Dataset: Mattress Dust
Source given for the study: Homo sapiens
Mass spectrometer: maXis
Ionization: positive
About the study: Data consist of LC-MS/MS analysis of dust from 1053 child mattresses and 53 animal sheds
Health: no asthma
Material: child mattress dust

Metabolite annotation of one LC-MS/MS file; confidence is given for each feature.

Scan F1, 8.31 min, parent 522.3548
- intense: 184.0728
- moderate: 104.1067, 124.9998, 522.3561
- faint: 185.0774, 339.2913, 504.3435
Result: Level 3: LPC 18:1 | C26H52NO7P | [M+H]+. The chain is known only by its carbons and double bonds.
Peaks: 522.3561 precursor; 504.3435 C26H51NO6P+ loss of H2O; 184.0728 C5H15NO4P+; 124.9998 C2H6O4P+; 104.1067 C5H14NO+

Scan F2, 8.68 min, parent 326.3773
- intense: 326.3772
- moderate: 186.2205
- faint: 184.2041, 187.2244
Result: Didecyl-dimethylammonium, CCCCCCCCCC[N+](C)(C)CCCCCCCCCC or a close isomer (C22H48N, [M]+). Class: Organonitrogen compounds. Estimated probability 0.96.
Chance of each structure for C22H48N [M]+: Didecyl-dimethylammonium, CCCCCCCCCC[N+](C)(C)CCCCCCCCCC 0.96; something else 0.04
Peaks: 326.3772 precursor; 186.2205 C12H28N+; 184.2041 C12H26N+

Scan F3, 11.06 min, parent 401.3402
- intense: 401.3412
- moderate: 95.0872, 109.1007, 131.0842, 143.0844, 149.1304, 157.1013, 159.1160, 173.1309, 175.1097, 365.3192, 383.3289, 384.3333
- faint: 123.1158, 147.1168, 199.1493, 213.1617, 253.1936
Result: [M+H]+ of C27H44O2. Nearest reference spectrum 7-Oxocholesterol, CC(C)CCCC(C)C1CCC2C3C(=O)C=C4CC(O)CCC4(C)C3CCC12C; the fit is partial, so an isomer is as likely. The isomer Calcidiol (C=C1CCC(O)CC1=CC=C1CCCC2(C)C1CCC2C(C)CCCC(C)(C)O) fits about as well. Class: Lipids and lipid-like molecules / Steroids and steroid derivatives.
Peaks: 401.3412 precursor; 383.3289 C27H43O+ loss of H2O; 365.3192 C27H41+ loss of 2 H2O; 213.1617 C16H21+; 175.1097 C12H15O+; 173.1309 C13H17+; 159.1160 C12H15+; 157.1013 C12H13+; 149.1304 C11H17+; 147.1168 C11H15+; 143.0844 C11H11+; 131.0842 C10H11+; 123.1158 C9H15+; 109.1007 C8H13+

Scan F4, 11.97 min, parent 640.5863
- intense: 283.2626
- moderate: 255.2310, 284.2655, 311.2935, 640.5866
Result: Best ion formula, uncertain: C39H78NO5+.
Peaks: 640.5866 precursor; 311.2935 C20H39O2+; 283.2626 C18H35O2+; 255.2310 C16H31O2+

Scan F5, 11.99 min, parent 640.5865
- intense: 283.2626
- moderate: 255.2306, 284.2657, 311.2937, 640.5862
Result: Best ion formula, uncertain: C39H78NO5+.
Peaks: 640.5862 precursor; 311.2937 C20H39O2+; 283.2626 C18H35O2+; 255.2306 C16H31O2+
